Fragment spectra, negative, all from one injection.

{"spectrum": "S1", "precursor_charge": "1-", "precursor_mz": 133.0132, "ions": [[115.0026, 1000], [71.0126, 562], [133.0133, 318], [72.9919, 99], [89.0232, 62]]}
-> The ion is C4H5O5-. RT = 9.0 min CE 30.
Peaks:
- m/z 71.0126 C3H3O2-
- m/z 72.9919 C2HO3-
- m/z 89.0232 C3H5O3-
- m/z 115.0026 C4H3O4-
- m/z 133.0133 C4H5O5- precursor

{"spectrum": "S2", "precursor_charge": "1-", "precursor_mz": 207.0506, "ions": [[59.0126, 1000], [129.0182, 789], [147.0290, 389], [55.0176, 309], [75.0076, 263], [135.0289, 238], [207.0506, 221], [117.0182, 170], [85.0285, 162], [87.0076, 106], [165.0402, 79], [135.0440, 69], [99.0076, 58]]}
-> The ion is C7H11O7-. RT = 9.1 min CE 30.
Peaks:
- m/z 55.0176 C3H3O-
- m/z 59.0126 C2H3O2-
- m/z 75.0076 C2H3O3-
- m/z 85.0285 C4H5O2-
- m/z 87.0076 C3H3O3-
- m/z 99.0076 C4H3O3-
- m/z 117.0182 C4H5O4-
- m/z 129.0182 C5H5O4-
- m/z 135.0289 C4H7O5-
- m/z 147.0290 C5H7O5-
- m/z 165.0402 C5H9O6-
- m/z 207.0506 C7H11O7- precursor

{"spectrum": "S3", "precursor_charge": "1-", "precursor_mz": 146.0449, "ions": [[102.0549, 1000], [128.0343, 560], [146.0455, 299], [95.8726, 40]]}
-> The ion is C5H8NO4-. RT = 9.0 min CE 30.
Peaks:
- m/z 102.0549 C4H8NO2-
- m/z 128.0343 C5H6NO3-
- m/z 146.0455 C5H8NO4- precursor
Possible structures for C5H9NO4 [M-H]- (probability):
- glutamic acid, NC(CCC(=O)O)C(=O)O: 0.21
- threo-beta-Methylaspartic acid, CC(C(=O)O)C(N)C(=O)O: 0.05
- 3-Aminopentanedioic acid, NC(CC(=O)O)CC(=O)O: 0.04
- something else: 0.70

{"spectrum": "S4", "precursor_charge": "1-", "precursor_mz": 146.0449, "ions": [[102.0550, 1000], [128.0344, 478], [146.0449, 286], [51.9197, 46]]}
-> Best structure, with high confidence: glutamic acid, NC(CCC(=O)O)C(=O)O (C5H9NO4, [M-H]-). RT = 9.1 min CE 30.
Peaks:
- m/z 102.0550 C4H8NO2-
- m/z 128.0344 C5H6NO3-
- m/z 146.0449 C5H8NO4- precursor
Possible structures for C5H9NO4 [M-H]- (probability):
- glutamic acid, NC(CCC(=O)O)C(=O)O: 0.93
- something else: 0.07

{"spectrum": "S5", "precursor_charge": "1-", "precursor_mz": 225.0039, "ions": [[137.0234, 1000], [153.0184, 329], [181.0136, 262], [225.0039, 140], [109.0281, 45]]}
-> C9H5O7-; most likely C9H6O7 as [M-H]-. No structure assigned. RT = 9.0 min CE 30.
Peaks:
- m/z 109.0281 C6H5O2-
- m/z 137.0234 C7H5O3-
- m/z 153.0184 C7H5O4-
- m/z 181.0136 C8H5O5-
- m/z 225.0039 C9H5O7- precursor
Possible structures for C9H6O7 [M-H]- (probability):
- O=C(O)c1cc(O)c(O)c(=O)cc1C(=O)O (in silico): 0.09
- 2,4-dihydroxy-5-oxalobenzoic acid, O=C(O)C(=O)c1cc(C(=O)O)c(O)cc1O: 0.05
- 5-hydroxybenzene-1,2,3-tricarboxylic acid, O=C(O)c1cc(O)cc(C(=O)O)c1C(=O)O: 0.03
- something else: 0.83

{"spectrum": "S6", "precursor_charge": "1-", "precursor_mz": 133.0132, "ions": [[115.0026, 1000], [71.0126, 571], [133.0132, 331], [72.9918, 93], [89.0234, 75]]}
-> The ion is C4H5O5-. RT = 9.0 min CE 30.
Peaks:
- m/z 71.0126 C3H3O2-
- m/z 72.9918 C2HO3-
- m/z 89.0234 C3H5O3-
- m/z 115.0026 C4H3O4-
- m/z 133.0132 C4H5O5- precursor

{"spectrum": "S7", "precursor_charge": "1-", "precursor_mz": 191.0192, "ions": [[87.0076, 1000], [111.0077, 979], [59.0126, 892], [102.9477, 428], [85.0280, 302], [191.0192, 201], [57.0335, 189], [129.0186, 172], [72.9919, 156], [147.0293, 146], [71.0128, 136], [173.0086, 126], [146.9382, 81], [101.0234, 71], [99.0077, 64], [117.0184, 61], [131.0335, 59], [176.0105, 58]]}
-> The ion is C6H7O7-. RT = 8.9 min CE 30.
Peaks:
- m/z 57.0335 C3H5O-
- m/z 59.0126 C2H3O2-
- m/z 71.0128 C3H3O2-
- m/z 72.9919 C2HO3-
- m/z 85.0280 C4H5O2-
- m/z 87.0076 C3H3O3-
- m/z 99.0077 C4H3O3-
- m/z 101.0234 C4H5O3-
- m/z 111.0077 C5H3O3-
- m/z 117.0184 C4H5O4-
- m/z 129.0186 C5H5O4-
- m/z 147.0293 C5H7O5-
- m/z 173.0086 C6H5O6-
- m/z 191.0192 C6H7O7- precursor

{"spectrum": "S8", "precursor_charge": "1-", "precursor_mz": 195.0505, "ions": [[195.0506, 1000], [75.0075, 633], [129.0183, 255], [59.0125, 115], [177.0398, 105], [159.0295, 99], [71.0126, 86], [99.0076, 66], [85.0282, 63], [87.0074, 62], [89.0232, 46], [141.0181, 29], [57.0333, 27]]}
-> Formula C6H12O7, ion [M-H]-. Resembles Gluconic acid (O=C(O)C(O)C(O)C(O)C(O)CO) but not peak for peak; possibly an isomer. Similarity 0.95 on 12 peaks. RT = 9.1 min CE 30.
Peaks:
- m/z 57.0333 C3H5O-
- m/z 59.0125 C2H3O2-
- m/z 71.0126 C3H3O2-
- m/z 75.0075 C2H3O3-
- m/z 85.0282 C4H5O2-
- m/z 87.0074 C3H3O3-
- m/z 89.0232 C3H5O3-
- m/z 99.0076 C4H3O3-
- m/z 129.0183 C5H5O4-
- m/z 159.0295 C6H7O5-
- m/z 177.0398 C6H9O6-
- m/z 195.0506 C6H11O7- precursor

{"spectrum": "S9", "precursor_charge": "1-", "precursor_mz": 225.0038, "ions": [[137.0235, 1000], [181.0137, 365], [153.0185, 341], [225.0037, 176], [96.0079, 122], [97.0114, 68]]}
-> C9H5O7-; most likely C9H6O7 as [M-H]-. No structure assigned. RT = 9.1 min CE 30.
Peaks:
- m/z 137.0235 C7H5O3-
- m/z 153.0185 C7H5O4-
- m/z 181.0137 C8H5O5-
- m/z 225.0037 C9H5O7- precursor
Possible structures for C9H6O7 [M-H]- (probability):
- O=C(O)c1cc(O)c(O)c(=O)cc1C(=O)O (in silico): 0.09
- 2,4-dihydroxy-5-oxalobenzoic acid, O=C(O)C(=O)c1cc(C(=O)O)c(O)cc1O: 0.05
- 5-hydroxybenzene-1,2,3-tricarboxylic acid, O=C(O)c1cc(O)cc(C(=O)O)c1C(=O)O: 0.03
- something else: 0.83

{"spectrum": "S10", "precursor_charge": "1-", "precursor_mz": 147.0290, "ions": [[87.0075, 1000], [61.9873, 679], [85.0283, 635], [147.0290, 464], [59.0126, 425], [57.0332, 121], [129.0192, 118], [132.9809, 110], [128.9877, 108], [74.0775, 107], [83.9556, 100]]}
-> The ion is C5H7O5-. RT = 9.0 min CE 30.
Peaks:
- m/z 57.0332 C3H5O-
- m/z 59.0126 C2H3O2-
- m/z 85.0283 C4H5O2-
- m/z 87.0075 C3H3O3-
- m/z 129.0192 C5H5O4-
- m/z 147.0290 C5H7O5- precursor

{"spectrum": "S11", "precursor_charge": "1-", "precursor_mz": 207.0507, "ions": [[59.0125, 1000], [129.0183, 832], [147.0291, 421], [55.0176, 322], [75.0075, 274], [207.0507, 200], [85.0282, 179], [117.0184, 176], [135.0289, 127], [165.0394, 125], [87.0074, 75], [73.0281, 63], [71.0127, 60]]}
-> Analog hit: Ribono-1,4-lactone | O=C1OC(CO)C(O)C1O | [M+HCOO]- | delta +14.0157 | +CH2. So [M+HCOO]- of C6H10O5. The link is tentative. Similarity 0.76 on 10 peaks. RT = 9.0 min CE 30.
Peaks:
- m/z 59.0125 C2H3O2-
- m/z 71.0127 C3H3O2-
- m/z 73.0281 C3H5O2-
- m/z 75.0075 C2H3O3-
- m/z 85.0282 C4H5O2-
- m/z 129.0183 C5H5O4-
- m/z 147.0291 C5H7O5-
- m/z 207.0507 C7H11O7- precursor

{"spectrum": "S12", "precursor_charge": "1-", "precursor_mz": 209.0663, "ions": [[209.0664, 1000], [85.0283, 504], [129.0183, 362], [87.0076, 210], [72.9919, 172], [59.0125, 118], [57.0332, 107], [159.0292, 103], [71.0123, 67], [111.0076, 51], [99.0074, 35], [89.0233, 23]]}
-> The ion is C7H13O7-. RT = 8.9 min CE 30.
Peaks:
- m/z 57.0332 C3H5O-
- m/z 59.0125 C2H3O2-
- m/z 71.0123 C3H3O2-
- m/z 72.9919 C2HO3-
- m/z 85.0283 C4H5O2-
- m/z 87.0076 C3H3O3-
- m/z 89.0233 C3H5O3-
- m/z 99.0074 C4H3O3-
- m/z 111.0076 C5H3O3-
- m/z 129.0183 C5H5O4-
- m/z 159.0292 C6H7O5-
- m/z 209.0664 C7H13O7- precursor

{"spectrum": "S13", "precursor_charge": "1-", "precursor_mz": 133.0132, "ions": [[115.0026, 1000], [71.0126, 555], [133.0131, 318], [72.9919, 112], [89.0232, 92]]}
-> The ion is C4H5O5-. RT = 8.9 min CE 30.
Peaks:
- m/z 71.0126 C3H3O2-
- m/z 72.9919 C2HO3-
- m/z 89.0232 C3H5O3-
- m/z 115.0026 C4H3O4-
- m/z 133.0131 C4H5O5- precursor

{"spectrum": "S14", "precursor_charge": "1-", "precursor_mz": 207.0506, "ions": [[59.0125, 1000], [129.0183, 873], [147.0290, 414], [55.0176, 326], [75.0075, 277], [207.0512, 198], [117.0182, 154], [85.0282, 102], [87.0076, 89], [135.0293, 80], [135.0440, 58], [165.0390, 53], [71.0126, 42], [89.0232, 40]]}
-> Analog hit: Ribono-1,4-lactone | O=C1OC(CO)C(O)C1O | [M+HCOO]- | delta +14.0157 | +CH2. So [M+HCOO]- of C6H10O5. The formula is firmer than the structure. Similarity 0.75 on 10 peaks. RT = 9.0 min CE 30.
Peaks:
- m/z 59.0125 C2H3O2-
- m/z 71.0126 C3H3O2-
- m/z 75.0075 C2H3O3-
- m/z 85.0282 C4H5O2-
- m/z 89.0232 C3H5O3-
- m/z 129.0183 C5H5O4-
- m/z 147.0290 C5H7O5-
- m/z 207.0512 C7H11O7- precursor

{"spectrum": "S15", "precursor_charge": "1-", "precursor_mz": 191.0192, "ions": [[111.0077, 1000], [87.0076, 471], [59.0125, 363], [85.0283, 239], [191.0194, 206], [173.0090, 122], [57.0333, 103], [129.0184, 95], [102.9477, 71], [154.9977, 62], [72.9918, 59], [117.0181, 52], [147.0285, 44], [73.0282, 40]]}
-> The ion is C6H7O7-. RT = 9.0 min CE 30.
Peaks:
- m/z 57.0333 C3H5O-
- m/z 59.0125 C2H3O2-
- m/z 72.9918 C2HO3-
- m/z 73.0282 C3H5O2-
- m/z 85.0283 C4H5O2-
- m/z 87.0076 C3H3O3-
- m/z 111.0077 C5H3O3-
- m/z 117.0181 C4H5O4-
- m/z 129.0184 C5H5O4-
- m/z 147.0285 C5H7O5-
- m/z 191.0194 C6H7O7- precursor

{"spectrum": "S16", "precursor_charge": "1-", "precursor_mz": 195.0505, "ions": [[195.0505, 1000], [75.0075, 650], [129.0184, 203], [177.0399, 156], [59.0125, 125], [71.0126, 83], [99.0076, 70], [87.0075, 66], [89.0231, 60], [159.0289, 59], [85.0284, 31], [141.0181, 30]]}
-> Tentative: Gluconic acid (C6H12O7, [M-H]-), OC(=O)C(O)C(O)C(O)C(O)CO, or a close isomer. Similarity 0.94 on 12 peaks. RT = 9.0 min CE 30.
Peaks:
- m/z 59.0125 C2H3O2-
- m/z 71.0126 C3H3O2-
- m/z 75.0075 C2H3O3-
- m/z 85.0284 C4H5O2-
- m/z 87.0075 C3H3O3-
- m/z 89.0231 C3H5O3-
- m/z 99.0076 C4H3O3-
- m/z 129.0184 C5H5O4-
- m/z 159.0289 C6H7O5-
- m/z 177.0399 C6H9O6-
- m/z 195.0505 C6H11O7- precursor

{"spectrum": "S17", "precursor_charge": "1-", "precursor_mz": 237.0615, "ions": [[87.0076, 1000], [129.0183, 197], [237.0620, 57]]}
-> The ion is C8H13O8-. May be an in-source fragment. RT = 9.0 min CE 30.
Peaks:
- m/z 87.0076 C3H3O3-
- m/z 129.0183 C5H5O4-
- m/z 237.0620 C8H13O8- precursor

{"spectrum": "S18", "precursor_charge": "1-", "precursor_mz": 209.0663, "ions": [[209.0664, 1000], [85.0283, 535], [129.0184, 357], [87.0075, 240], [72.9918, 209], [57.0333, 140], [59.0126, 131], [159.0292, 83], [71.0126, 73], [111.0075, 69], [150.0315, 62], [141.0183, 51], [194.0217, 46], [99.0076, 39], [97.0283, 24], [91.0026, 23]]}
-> The ion is C7H13O7-. RT = 9.1 min CE 30.
Peaks:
- m/z 57.0333 C3H5O-
- m/z 59.0126 C2H3O2-
- m/z 71.0126 C3H3O2-
- m/z 72.9918 C2HO3-
- m/z 85.0283 C4H5O2-
- m/z 87.0075 C3H3O3-
- m/z 91.0026 C2H3O4-
- m/z 97.0283 C5H5O2-
- m/z 99.0076 C4H3O3-
- m/z 111.0075 C5H3O3-
- m/z 129.0184 C5H5O4-
- m/z 141.0183 C6H5O4-
- m/z 159.0292 C6H7O5-
- m/z 209.0664 C7H13O7- precursor

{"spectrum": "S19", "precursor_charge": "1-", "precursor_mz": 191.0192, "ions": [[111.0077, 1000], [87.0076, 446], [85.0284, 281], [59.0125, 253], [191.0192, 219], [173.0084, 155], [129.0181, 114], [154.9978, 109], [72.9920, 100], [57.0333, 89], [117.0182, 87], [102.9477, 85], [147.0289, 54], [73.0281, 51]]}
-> C6H7O7-; most likely C6H8O7 as [M-H]-. No structure assigned. RT = 9.0 min CE 30.
Peaks:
- m/z 57.0333 C3H5O-
- m/z 59.0125 C2H3O2-
- m/z 72.9920 C2HO3-
- m/z 73.0281 C3H5O2-
- m/z 85.0284 C4H5O2-
- m/z 87.0076 C3H3O3-
- m/z 111.0077 C5H3O3-
- m/z 117.0182 C4H5O4-
- m/z 129.0181 C5H5O4-
- m/z 147.0289 C5H7O5-
- m/z 173.0084 C6H5O6-
- m/z 191.0192 C6H7O7- precursor
Possible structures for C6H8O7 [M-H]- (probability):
- Citric acid, O=C(O)CC(O)(CC(=O)O)C(=O)O: 0.44
- Isocitric acid, O=C(O)CC(C(=O)O)C(O)C(=O)O: 0.08
- 2,3,4,5-tetrahydroxy-6-oxohex-2-enoic acid, O=CC(O)C(O)C(O)=C(O)C(=O)O: 0.07
- something else: 0.41

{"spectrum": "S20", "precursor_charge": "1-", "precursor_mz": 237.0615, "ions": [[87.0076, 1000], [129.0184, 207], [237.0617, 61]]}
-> The ion is C8H13O8-. May be an in-source fragment. RT = 8.9 min CE 30.
Peaks:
- m/z 87.0076 C3H3O3-
- m/z 129.0184 C5H5O4-
- m/z 237.0617 C8H13O8- precursor

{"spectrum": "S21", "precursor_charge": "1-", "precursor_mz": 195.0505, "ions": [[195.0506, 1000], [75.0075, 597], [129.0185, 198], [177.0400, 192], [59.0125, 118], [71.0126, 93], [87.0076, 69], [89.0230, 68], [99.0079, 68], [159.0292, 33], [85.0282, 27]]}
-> Level 3: C6H12O7 | [M-H]- | Gluconic acid or isomer | O=C(O)C(O)C(O)C(O)C(O)CO. RT = 8.9 min CE 30.
Peaks:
- m/z 59.0125 C2H3O2-
- m/z 71.0126 C3H3O2-
- m/z 75.0075 C2H3O3-
- m/z 85.0282 C4H5O2-
- m/z 87.0076 C3H3O3-
- m/z 89.0230 C3H5O3-
- m/z 99.0079 C4H3O3-
- m/z 129.0185 C5H5O4-
- m/z 159.0292 C6H7O5-
- m/z 177.0400 C6H9O6-
- m/z 195.0506 C6H11O7- precursor

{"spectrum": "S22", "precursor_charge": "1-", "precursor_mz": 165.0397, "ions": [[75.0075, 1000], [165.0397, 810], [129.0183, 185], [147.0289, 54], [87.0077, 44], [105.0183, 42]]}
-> The ion is C5H9O6-. Class: Organooxygen compounds. RT = 9.0 min CE 30.
Peaks:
- m/z 75.0075 C2H3O3-
- m/z 87.0077 C3H3O3-
- m/z 105.0183 C3H5O4-
- m/z 129.0183 C5H5O4-
- m/z 147.0289 C5H7O5-
- m/z 165.0397 C5H9O6- precursor

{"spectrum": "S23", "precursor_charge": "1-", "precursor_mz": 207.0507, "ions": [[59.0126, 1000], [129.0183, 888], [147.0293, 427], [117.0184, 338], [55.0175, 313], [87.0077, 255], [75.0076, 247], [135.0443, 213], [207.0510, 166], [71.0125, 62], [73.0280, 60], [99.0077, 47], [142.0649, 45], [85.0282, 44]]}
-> The ion is C7H11O7-. RT = 8.9 min CE 30.
Peaks:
- m/z 55.0175 C3H3O-
- m/z 59.0126 C2H3O2-
- m/z 71.0125 C3H3O2-
- m/z 73.0280 C3H5O2-
- m/z 75.0076 C2H3O3-
- m/z 85.0282 C4H5O2-
- m/z 87.0077 C3H3O3-
- m/z 99.0077 C4H3O3-
- m/z 117.0184 C4H5O4-
- m/z 129.0183 C5H5O4-
- m/z 147.0293 C5H7O5-
- m/z 207.0510 C7H11O7- precursor

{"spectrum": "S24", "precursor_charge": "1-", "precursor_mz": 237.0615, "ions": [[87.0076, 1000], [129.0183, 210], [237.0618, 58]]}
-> The ion is C8H13O8-. May be an in-source fragment. RT = 9.0 min CE 30.
Peaks:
- m/z 87.0076 C3H3O3-
- m/z 129.0183 C5H5O4-
- m/z 237.0618 C8H13O8- precursor

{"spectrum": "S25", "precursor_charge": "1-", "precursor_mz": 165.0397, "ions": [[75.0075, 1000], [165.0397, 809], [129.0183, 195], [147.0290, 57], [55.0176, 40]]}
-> The ion is C5H9O6-. RT = 9.0 min CE 30.
Peaks:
- m/z 55.0176 C3H3O-
- m/z 75.0075 C2H3O3-
- m/z 129.0183 C5H5O4-
- m/z 147.0290 C5H7O5-
- m/z 165.0397 C5H9O6- precursor

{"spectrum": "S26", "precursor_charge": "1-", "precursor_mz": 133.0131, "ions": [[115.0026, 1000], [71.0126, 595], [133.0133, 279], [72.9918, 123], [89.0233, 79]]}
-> The ion is C4H5O5-. RT = 9.1 min CE 30.
Peaks:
- m/z 71.0126 C3H3O2-
- m/z 72.9918 C2HO3-
- m/z 89.0233 C3H5O3-
- m/z 115.0026 C4H3O4-
- m/z 133.0133 C4H5O5- precursor

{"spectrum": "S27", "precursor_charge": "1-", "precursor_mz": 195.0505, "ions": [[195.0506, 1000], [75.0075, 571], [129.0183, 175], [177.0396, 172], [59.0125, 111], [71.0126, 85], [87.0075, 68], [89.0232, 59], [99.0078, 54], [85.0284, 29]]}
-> Tentative: Gluconic acid (C6H12O7, [M-H]-), O=C(O)C(O)C(O)C(O)C(O)CO, or a close isomer. RT = 8.9 min CE 30.
Peaks:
- m/z 59.0125 C2H3O2-
- m/z 71.0126 C3H3O2-
- m/z 75.0075 C2H3O3-
- m/z 85.0284 C4H5O2-
- m/z 87.0075 C3H3O3-
- m/z 89.0232 C3H5O3-
- m/z 99.0078 C4H3O3-
- m/z 129.0183 C5H5O4-
- m/z 177.0396 C6H9O6-
- m/z 195.0506 C6H11O7- precursor

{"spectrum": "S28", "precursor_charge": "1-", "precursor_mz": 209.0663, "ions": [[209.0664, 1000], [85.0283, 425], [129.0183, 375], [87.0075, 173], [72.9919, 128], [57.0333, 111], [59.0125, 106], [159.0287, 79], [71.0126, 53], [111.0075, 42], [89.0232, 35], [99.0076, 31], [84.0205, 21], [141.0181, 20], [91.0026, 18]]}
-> The ion is C7H13O7-. RT = 8.9 min CE 30.
Peaks:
- m/z 57.0333 C3H5O-
- m/z 59.0125 C2H3O2-
- m/z 71.0126 C3H3O2-
- m/z 72.9919 C2HO3-
- m/z 85.0283 C4H5O2-
- m/z 87.0075 C3H3O3-
- m/z 89.0232 C3H5O3-
- m/z 91.0026 C2H3O4-
- m/z 99.0076 C4H3O3-
- m/z 111.0075 C5H3O3-
- m/z 129.0183 C5H5O4-
- m/z 141.0181 C6H5O4-
- m/z 159.0287 C6H7O5-
- m/z 209.0664 C7H13O7- precursor

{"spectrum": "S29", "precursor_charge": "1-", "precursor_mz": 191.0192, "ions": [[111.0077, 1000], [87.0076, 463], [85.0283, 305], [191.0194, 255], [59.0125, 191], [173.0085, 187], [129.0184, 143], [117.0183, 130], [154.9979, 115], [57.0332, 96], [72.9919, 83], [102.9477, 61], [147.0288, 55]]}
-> [M-H]-, C6H8O7, O=C(O)CC(O)(CC(=O)O)C(=O)O, Citric acid [level 2] The isomer Isocitric acid (O=C(O)CC(C(=O)O)C(O)C(=O)O) fits about as well. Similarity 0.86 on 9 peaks. RT = 9.1 min CE 30.
Peaks:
- m/z 57.0332 C3H5O-
- m/z 85.0283 C4H5O2-
- m/z 87.0076 C3H3O3-
- m/z 111.0077 C5H3O3-
- m/z 129.0184 C5H5O4-
- m/z 147.0288 C5H7O5-
- m/z 173.0085 C6H5O6-
- m/z 191.0194 C6H7O7- precursor

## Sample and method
Species: Arabidopsis thaliana
MS platform: Thermo Q Exactive HF hybrid Orbitrap
Sample: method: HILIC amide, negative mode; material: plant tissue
Data set: Arabidopsis Nit1 knockout metabolomics
